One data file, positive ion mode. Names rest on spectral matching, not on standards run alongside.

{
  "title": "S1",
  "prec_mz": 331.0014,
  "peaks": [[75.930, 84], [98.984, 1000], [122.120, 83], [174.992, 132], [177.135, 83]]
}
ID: No confident match or formula. Observed at 678 s. Energy setting: 35.

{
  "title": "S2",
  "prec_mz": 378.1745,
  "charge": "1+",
  "peaks": [[71.013, 54, "C3H3O2+"], [74.987, 50], [146.964, 51], [150.972, 51], [165.977, 64], [181.038, 61], [378.174, 1000, "C15H25N5NaO5+ precursor"]]
}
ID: Ion C15H25N5NaO5+, likely [M+Na]+ of C15H25N5O5; structure open. Class: Carboxylic acids and derivatives. This ion alone may not settle the call. Estimated probability 0.93. Observed at 583 s. Energy setting: 35.

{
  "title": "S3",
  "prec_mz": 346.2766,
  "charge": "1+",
  "peaks": [[65.029, 140], [75.026, 526, "C3H7S+"], [76.021, 154, "C2H6NS+"], [93.036, 1000, "C3H9OS+"], [116.052, 220, "C5H10NS+"], [117.073, 363, "C6H13S+"], [304.229, 820, "C16H34NO2S+ (loss of C3H6)"]]
}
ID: C19H40NO2S+ fits the precursor and fragments; [M+H]+ of C19H39NO2S. Structure not assigned. Observed at 612 s. Energy setting: 35.

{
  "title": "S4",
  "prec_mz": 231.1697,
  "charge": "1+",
  "peaks": [[57.069, 106, "C4H9+"], [60.080, 144, "C3H10N+"], [84.080, 678, "C5H10N+"], [106.996, 107], [214.779, 124], [231.169, 1000, "C11H23N2O3+ precursor"]]
}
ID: Ion formula C11H23N2O3+; adduct and structure open. Class: Carboxylic acids and derivatives. Estimated probability 0.92. Observed at 561 s. Energy setting: 35.

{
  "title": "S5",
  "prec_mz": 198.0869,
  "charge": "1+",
  "peaks": [[58.065, 28], [83.060, 75, "C4H7N2+ (piece *Cc1c[nH]cn1)"], [86.096, 37], [91.054, 74], [93.044, 40, "C5H5N2+"], [95.060, 57, "C5H7N2+"], [110.071, 1000, "C5H8N3+ histidine immonium"], [134.948, 27], [152.081, 121, "C7H10N3O+ (loss of CH2O2)"], [156.076, 187, "C6H10N3O2+ (loss of C2H2O)"], [198.086, 44, "C8H12N3O3+ precursor"]]
}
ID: N-Acetylhistidine, C8H11N3O3, [M+H]+, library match (level 2). SMILES CC(=O)NC(Cc1c[nH]cn1)C(=O)O. Compound class: Organic acids and derivatives > Carboxylic acids and derivatives. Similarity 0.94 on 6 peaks. Observed at 592 s. Energy setting: 35.

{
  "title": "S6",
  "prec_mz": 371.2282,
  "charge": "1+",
  "peaks": [[72.080, 285, "C4H10N+"], [106.084, 318], [116.070, 442, "C5H10NO2+"], [146.880, 278], [171.148, 337, "C9H19N2O+"], [173.091, 1000, "C7H13N2O3+"]]
}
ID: Ion C17H31N4O5+, likely [M+H]+ of C17H30N4O5; structure open. Class: Polypeptides. Estimated probability 0.97. Observed at 548 s. Energy setting: 35.
Candidates for C17H30N4O5 [M+H]+, with the chance of each: CC(C)C(N)C(=O)NC(C(=O)NCC(=O)N1CCCC1C(=O)O)C(C)C (in silico) 0.20; none of these 0.80

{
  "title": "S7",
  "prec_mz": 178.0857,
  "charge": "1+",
  "peaks": [[66.053, 29], [68.030, 27], [88.021, 72], [91.054, 60, "C7H7+ (loss of C3H5NO2)"], [117.057, 48, "C8H7N+•"], [119.049, 31, "C8H7O+ (loss of C2H5NO)"], [132.080, 366, "C9H10N+ (loss of CH2O2)"], [133.088, 108], [150.091, 32, "C9H12NO+ (loss of CO)"], [178.086, 1000, "C10H12NO2+ precursor"]]
}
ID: Ion C10H12NO2+, likely [M+H]+ of C10H11NO2; structure open. Estimated probability 0.95. Observed at 489 s. Energy setting: 35.
Candidates for C10H11NO2 [M+H]+, with the chance of each: 1,2,3,4-tetrahydroquinoline-2-carboxylic acid, O=C(O)C1CCc2ccccc2N1 0.44; 1,2,3,4-tetrahydroquinolin-2-yl formate, O=COC1CCc2ccccc2N1 0.04; none of these 0.52

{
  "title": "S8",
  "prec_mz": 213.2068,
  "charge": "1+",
  "peaks": [[76.997, 200], [84.080, 492, "C5H10N+"], [85.076, 240, "C4H9N2+"], [112.112, 1000, "C7H14N+"], [129.138, 559, "C7H17N2+ (loss of C4H8N2)"], [138.955, 259]]
}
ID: Ion formula C11H25N4+; adduct and structure open. Estimated probability 0.99. Observed at 734 s. Energy setting: 35.

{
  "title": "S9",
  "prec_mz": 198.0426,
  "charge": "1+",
  "peaks": [[68.958, 50], [70.065, 383, "C4H8N+"], [91.054, 106], [108.011, 246, "C2H6NO2S+ (loss of C3H6O3)"], [134.026, 55, "C4H8NO2S+ (loss of CH2O2 + H2O)"], [139.921, 48], [152.037, 1000, "C4H10NO3S+ (loss of CH2O2)"], [181.157, 49], [190.067, 53], [192.042, 43], [198.042, 49, "C5H12NO5S+ precursor"]]
}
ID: Ion C5H12NO5S+, likely [M+H]+ of C5H11NO5S; structure open. Class: Carboxylic acids and derivatives. Estimated probability 0.99. Observed at 630 s. Energy setting: 35.
Candidates for C5H11NO5S [M+H]+, with the chance of each: Tauropine, CC(NCCS(=O)(=O)O)C(=O)O 0.49; none of these 0.51

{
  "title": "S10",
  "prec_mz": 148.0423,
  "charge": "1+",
  "peaks": [[74.006, 1000, "C2H4NS+ (loss of C3H6O2)"], [88.021, 204, "C3H6NS+ (loss of C2H4O2)"], [102.000, 165, "C3H4NOS+ (loss of C2H6O)"], [120.011, 367, "C3H6NO2S+ (loss of C2H4)"], [123.964, 70], [148.042, 398, "C5H10NO2S+ precursor"]]
}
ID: Ion formula C5H10NO2S+; adduct and structure open. Class: Carboxylic acids and derivatives. Estimated probability 0.99. Observed at 580 s. Energy setting: 35.

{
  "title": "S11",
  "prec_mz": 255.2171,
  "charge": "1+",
  "peaks": [[72.044, 31], [85.073, 27], [85.076, 208, "C4H9N2+"], [100.075, 1000, "C5H10NO+"], [112.112, 23], [171.149, 325, "C9H19N2O+ (loss of C4H8N2)"], [255.217, 148, "C13H27N4O+ precursor"]]
}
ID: Best ion formula, uncertain: C13H27N4O+. Estimated probability 0.90. Observed at 609 s. Energy setting: 35.

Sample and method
Sample origin: Homo sapiens
MS platform: Obitrap ID-X Tribrid
Sample: decomposition stage: Fresh; time: 2-10 days (fresh, pre-placement); material: tibial bone; clinical group: deceased body donor; method: HILIC, positive ESI, metabolomics
Dataset: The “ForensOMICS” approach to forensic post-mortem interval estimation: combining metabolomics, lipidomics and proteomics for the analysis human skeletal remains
